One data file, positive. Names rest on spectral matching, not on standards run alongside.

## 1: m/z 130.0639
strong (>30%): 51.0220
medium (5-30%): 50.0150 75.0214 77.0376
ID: Putatively Quinoline (C9H7N, [M+H]+): c1ccc2ncccc2c1. RT = 0.8 min

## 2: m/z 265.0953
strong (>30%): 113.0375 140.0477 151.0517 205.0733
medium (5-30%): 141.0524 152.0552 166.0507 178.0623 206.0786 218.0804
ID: Fragments: 205.0733 C14H9N2+, 140.0477 C10H6N+, 113.0375 C9H5+. Ion C16H13N2O2+, likely [M+H]+ of C16H12N2O2; structure open. (p = 0.97). RT = 1.2 min.
Possible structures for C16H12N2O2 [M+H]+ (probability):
- Perlolyrine, OCc1ccc(-c2nccc3c2[nH]c2ccccc23)o1, p=22%
- 2-(1H-indolizino[8,7-b]indol-2-yl)acetic acid, O=C(O)CC1=Cn2ccc3c4ccccc4nc-3c2C1, p=7%
- [2-(9H-pyrido[3,4-b]indol-1-yl)furan-3-yl]methanol, OCc1ccoc1-c1nccc2c1[nH]c1ccccc12, p=3%
- other, p=68%

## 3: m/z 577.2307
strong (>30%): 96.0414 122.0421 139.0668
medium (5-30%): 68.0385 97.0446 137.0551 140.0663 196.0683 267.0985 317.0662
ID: Unassigned. RT = 1.1 min

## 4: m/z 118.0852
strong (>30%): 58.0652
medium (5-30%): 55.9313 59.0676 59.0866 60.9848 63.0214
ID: Main product ions: 59.0866 C4H11+, 58.0652 C3H8N+. Composition C5H12NO2+; not identified further. Class: Carboxylic acids and derivatives. (p = 0.97). RT = 0.1 min

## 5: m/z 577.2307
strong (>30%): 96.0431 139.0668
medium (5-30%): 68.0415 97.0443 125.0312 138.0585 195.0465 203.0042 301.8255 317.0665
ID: Main product ions: 317.0665 C16H13O7+, 139.0668 C7H8FN2+, 96.0431 C5H6NO+. Formula C32H33FN2O7 ([M+H]+), rings plus double bonds: 17. No structure assigned. RT = 1.1 min

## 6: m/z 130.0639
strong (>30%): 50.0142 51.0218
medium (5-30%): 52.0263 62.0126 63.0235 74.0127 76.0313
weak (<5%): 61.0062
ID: Fragment formulas: 63.0235 C5H3+, 51.0218 C4H3+. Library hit: Quinoline; C9H7N; [M+H]+; c1ccc2ncccc2c1. RT = 1.3 min

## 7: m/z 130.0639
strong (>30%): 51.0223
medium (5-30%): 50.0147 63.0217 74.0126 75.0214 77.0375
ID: Characteristic ions: 77.0375 phenyl. Quinoline, C9H7N, [M+H]+, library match (level 2). SMILES c1ccc2ncccc2c1. (Quinolines and derivatives). RT = 0.8 min

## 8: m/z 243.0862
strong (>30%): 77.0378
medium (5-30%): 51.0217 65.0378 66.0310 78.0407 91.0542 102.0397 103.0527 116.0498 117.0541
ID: Characteristic ions: 77.0378 phenyl. Tentative: lumichrome (C12H10N4O2, [M+H]+), c1(C)cc2nc3c(=O)[nH]c(=O)[nH]c3nc2cc1C, or a close isomer. Compound class: Pteridines and derivatives. RT = 1.3 min

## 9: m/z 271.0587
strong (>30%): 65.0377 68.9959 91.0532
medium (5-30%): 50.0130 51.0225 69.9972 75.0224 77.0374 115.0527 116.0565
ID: Peaks explained: 91.0532 C7H7+, 68.9959 C3HO2+, 65.0377 C5H5+. Composition C15H11O5+; not identified further. (p = 1.00). RT = 1.7 min

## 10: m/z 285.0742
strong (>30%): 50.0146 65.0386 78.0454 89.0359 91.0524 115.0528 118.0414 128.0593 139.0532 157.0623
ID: Assigned ions: 139.0532 C11H7+, 115.0528 C9H7+. Ion C16H13O5+, likely [M+H]+ of C16H12O5; structure open. (p = 0.99). RT = 1.5 min.
Possible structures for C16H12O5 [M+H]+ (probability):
- Glycitein, COc1cc2c(=O)c(-c3ccc(O)cc3)coc2cc1O, p=27%
- other, p=73%

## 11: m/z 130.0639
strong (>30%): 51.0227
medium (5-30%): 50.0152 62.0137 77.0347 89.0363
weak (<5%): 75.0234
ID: Level 2: Quinoline | C9H7N | [M+H]+ | c1ccc2ncccc2c1. Belongs to Organoheterocyclic compounds / Quinolines and derivatives. RT = 1.2 min

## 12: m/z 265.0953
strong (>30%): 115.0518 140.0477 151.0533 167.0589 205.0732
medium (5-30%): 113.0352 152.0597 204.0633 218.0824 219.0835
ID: Peaks explained: 167.0589 C11H7N2+, 151.0533 C12H7+, 140.0477 C10H6N+, 113.0352 C4H5N2O2+. Ion C16H13N2O2+, likely [M+H]+ of C16H12N2O2; structure open. (p = 0.96). RT = 1.3 min.
Possible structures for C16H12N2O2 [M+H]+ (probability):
- Perlolyrine, OCc1ccc(-c2nccc3c2[nH]c2ccccc23)o1, p=22%
- 2-(1H-indolizino[8,7-b]indol-2-yl)acetic acid, O=C(O)CC1=Cn2ccc3c4ccccc4nc-3c2C1, p=7%
- [2-(9H-pyrido[3,4-b]indol-1-yl)furan-3-yl]methanol, OCc1ccoc1-c1nccc2c1[nH]c1ccccc12, p=3%
- other, p=68%

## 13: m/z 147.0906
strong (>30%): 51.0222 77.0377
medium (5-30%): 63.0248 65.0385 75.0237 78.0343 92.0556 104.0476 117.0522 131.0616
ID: Fragments: 77.0377 C6H5+, 51.0222 C4H3+. Composition C9H11N2+; not identified further. (p = 1.00). RT = 0.9 min

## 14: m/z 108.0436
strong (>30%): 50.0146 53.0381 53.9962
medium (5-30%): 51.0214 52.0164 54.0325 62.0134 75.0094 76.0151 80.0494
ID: Peaks explained: 80.0494 C5H6N+, 53.9962 C2NO+, 53.0381 C4H5+, 51.0214 C4H3+. Composition C6H6NO+; not identified further. (p = 0.96). RT = 0.3 min

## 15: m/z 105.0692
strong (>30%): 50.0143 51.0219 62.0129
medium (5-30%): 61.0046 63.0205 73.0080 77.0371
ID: Fragments: 77.0371 C6H5+, 51.0219 C4H3+. Composition C8H9+; not identified further. (p = 1.00). RT = 1.4 min

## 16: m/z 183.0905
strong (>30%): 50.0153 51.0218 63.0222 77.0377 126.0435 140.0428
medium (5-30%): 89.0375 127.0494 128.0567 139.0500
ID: Fragment formulas: 77.0377 C6H5+, 63.0222 C5H3+. Ion C12H11N2+, likely [M+H]+ of C12H10N2; structure open. (p = 0.95). RT = 1.7 min

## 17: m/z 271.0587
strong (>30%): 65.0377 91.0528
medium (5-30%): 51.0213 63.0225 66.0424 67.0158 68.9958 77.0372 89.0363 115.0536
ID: Main product ions: 91.0528 C7H7+, 68.9958 C3HO2+, 65.0377 C5H5+. Composition C15H11O5+; not identified further. (p = 1.00). RT = 1.6 min

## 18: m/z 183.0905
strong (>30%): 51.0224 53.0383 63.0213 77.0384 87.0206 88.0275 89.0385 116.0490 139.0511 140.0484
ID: Fragments: 140.0484 C10H6N+, 89.0385 C7H5+, 77.0384 C6H5+, 63.0213 C5H3+, 53.0383 C4H5+, 51.0224 C4H3+. Ion C12H11N2+, likely [M+H]+ of C12H10N2; structure open. (p = 0.96). RT = 1.7 min

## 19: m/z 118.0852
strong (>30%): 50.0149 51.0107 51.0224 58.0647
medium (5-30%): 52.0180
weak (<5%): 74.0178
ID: Peaks explained: 58.0647 C3H8N+, 51.0224 C4H3+. Composition C5H12NO2+; not identified further. (p = 0.96). RT = 0.9 min

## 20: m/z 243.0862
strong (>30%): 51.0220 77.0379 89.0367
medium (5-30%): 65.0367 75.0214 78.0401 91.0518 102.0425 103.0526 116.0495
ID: Fragments: 116.0495 C8H6N+, 89.0367 C7H5+, 77.0379 C6H5+, 51.0220 C4H3+. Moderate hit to lumichrome, c1(=O)[nH]c(=O)[nH]c2nc3cc(C)c(C)cc3nc12; C12H10N4O2 as [M+H]+. The formula is firmer than the structure. Class: Organoheterocyclic compounds / Pteridines and derivatives. RT = 1.3 min

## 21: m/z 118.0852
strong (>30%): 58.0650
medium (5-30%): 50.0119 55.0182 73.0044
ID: Main product ions: 58.0650 C3H8N+, 55.0182 C3H3O+. Composition C5H12NO2+; not identified further. (p = 0.97). RT = 0.7 min

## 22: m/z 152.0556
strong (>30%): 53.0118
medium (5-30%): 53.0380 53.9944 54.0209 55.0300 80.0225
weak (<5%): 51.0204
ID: Fragments: 80.0225 C3H2N3+, 55.0300 C2H3N2+, 53.0118 C2HN2+. Composition C5H6N5O+; not identified further. (p = 1.00). RT = 1.3 min

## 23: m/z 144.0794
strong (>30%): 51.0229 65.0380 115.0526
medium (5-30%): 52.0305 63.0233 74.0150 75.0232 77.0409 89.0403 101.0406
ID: Main product ions: 115.0526 C9H7+, 65.0380 C5H5+, 51.0229 C4H3+. Composition C10H10N+; not identified further. Class: Quinolines and derivatives. (p = 1.00). RT = 0.8 min

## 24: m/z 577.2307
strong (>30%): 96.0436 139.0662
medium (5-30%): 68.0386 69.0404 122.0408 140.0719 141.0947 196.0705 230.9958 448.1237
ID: No confident match or formula. RT = 1.1 min

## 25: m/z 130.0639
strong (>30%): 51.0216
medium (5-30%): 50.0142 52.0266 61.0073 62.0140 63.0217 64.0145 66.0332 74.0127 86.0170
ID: Assigned ions: 63.0217 C5H3+, 51.0216 C4H3+. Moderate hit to Quinoline, c1ccc2ncccc2c1; C9H7N as [M+H]+. The formula is firmer than the structure. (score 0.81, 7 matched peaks). RT = 1.2 min

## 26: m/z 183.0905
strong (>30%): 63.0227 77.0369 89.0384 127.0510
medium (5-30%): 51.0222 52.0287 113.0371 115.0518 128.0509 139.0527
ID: Fragments: 89.0384 C7H5+, 77.0369 C6H5+, 63.0227 C5H3+, 51.0222 C4H3+. Ion C12H11N2+, likely [M+H]+ of C12H10N2; structure open. (p = 0.96). RT = 1.7 min.
Possible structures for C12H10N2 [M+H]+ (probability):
- 5,10-dihydrophenazine, c1ccc2c(c1)Nc1ccccc1N2, p=23%
- other, p=77%

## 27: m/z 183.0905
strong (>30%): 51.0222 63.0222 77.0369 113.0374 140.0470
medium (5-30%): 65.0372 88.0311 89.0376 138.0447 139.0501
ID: Fragment formulas: 113.0374 C9H5+, 89.0376 C7H5+, 77.0369 C6H5+, 65.0372 C5H5+, 63.0222 C5H3+, 51.0222 C4H3+. Ion C12H11N2+, likely [M+H]+ of C12H10N2; structure open. (p = 0.96). RT = 1.7 min.
Possible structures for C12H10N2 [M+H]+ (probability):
- 5,10-dihydrophenazine, c1ccc2c(c1)Nc1ccccc1N2, p=7%
- 9H-carbazol-3-amine, Nc1ccc2[nH]c3ccccc3c2c1, p=5%
- other, p=88%

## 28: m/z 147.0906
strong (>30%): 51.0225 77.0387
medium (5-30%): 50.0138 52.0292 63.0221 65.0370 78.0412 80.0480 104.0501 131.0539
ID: Assigned ions: 77.0387 C6H5+, 51.0225 C4H3+. Composition C9H11N2+; not identified further. (p = 1.00). RT = 0.9 min

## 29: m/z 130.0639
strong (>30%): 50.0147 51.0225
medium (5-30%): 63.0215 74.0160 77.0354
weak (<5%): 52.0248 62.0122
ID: Assigned ions: 63.0215 C5H3+, 51.0225 C4H3+. Neutral formula C9H7N ([M+H]+); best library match Quinoline, SMILES c12ccccc1nccc2. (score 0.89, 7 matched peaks). RT = 1.2 min

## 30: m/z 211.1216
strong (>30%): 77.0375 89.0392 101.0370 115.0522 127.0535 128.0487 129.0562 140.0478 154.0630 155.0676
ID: Fragments: 127.0535 C10H7+, 77.0375 C6H5+. Ion C14H15N2+, likely [M+H]+ of C14H14N2; structure open. (p = 0.94). RT = 1.3 min.
Possible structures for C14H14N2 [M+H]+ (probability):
- 1-propyl-9H-pyrido[3,4-b]indole, CCCc1nccc2c1[nH]c1ccccc12, p=41%
- other, p=59%

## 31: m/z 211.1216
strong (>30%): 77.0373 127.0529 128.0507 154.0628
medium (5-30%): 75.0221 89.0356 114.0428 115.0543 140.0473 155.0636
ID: Fragment formulas: 128.0507 C9H6N+, 127.0529 C10H7+, 115.0543 C9H7+, 77.0373 C6H5+. Ion C14H15N2+, likely [M+H]+ of C14H14N2; structure open. (p = 0.94). RT = 1.3 min.
Possible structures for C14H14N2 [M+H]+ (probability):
- 1-propyl-9H-pyrido[3,4-b]indole, CCCc1nccc2c1[nH]c1ccccc12, p=41%
- other, p=59%

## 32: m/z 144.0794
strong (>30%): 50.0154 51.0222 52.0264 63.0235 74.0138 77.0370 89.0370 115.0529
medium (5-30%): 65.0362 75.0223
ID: Main product ions: 115.0529 C9H7+, 89.0370 C7H5+, 77.0370 C6H5+, 63.0235 C5H3+, 51.0222 C4H3+. Composition C10H10N+; not identified further. Class: Quinolines and derivatives. (p = 1.00). RT = 0.8 min

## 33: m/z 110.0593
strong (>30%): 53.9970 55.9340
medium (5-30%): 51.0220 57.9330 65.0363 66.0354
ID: Fragment formulas: 53.9970 C2NO+, 51.0220 C4H3+. Ion C6H8NO+, likely [M+H]+ of C6H7NO; structure open. (p = 0.94). RT = 0.4 min

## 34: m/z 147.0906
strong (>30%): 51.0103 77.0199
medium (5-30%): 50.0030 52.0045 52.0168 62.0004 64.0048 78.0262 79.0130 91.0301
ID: Composition C9H11N2+; not identified further. Another ion of the same compound would help confirm this. (p = 0.95). RT = 0.9 min

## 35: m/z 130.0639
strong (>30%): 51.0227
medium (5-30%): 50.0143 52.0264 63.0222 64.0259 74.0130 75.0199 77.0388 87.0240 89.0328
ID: Composition C9H8N+; not identified further. (p = 0.99). RT = 1.4 min

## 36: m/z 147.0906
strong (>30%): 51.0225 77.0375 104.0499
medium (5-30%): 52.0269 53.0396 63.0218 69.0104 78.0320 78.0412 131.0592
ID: Assigned ions: 131.0592 C8H7N2+, 104.0499 C7H6N+, 78.0320 C5H4N+, 77.0375 C6H5+, 53.0396 C4H5+, 51.0225 C4H3+. Composition C9H11N2+; not identified further. (p = 1.00). RT = 0.9 min

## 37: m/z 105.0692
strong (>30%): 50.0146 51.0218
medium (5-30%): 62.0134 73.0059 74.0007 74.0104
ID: Composition C8H9+; not identified further. (p = 1.00). RT = 1.4 min

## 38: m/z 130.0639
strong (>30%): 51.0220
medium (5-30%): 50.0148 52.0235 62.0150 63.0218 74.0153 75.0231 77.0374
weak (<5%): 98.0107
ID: Characteristic ions: 77.0374 phenyl. Neutral formula C9H7N ([M+H]+); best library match Quinoline, SMILES c1ccc2ncccc2c1. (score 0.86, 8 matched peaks). RT = 0.8 min

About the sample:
Organism: Antarctic bacteria
Mass spectrometer: Agilent QTOF
Preparation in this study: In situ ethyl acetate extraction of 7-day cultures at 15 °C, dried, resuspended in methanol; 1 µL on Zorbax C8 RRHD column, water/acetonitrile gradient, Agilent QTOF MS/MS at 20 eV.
This injection: medium: ISP2
Dataset: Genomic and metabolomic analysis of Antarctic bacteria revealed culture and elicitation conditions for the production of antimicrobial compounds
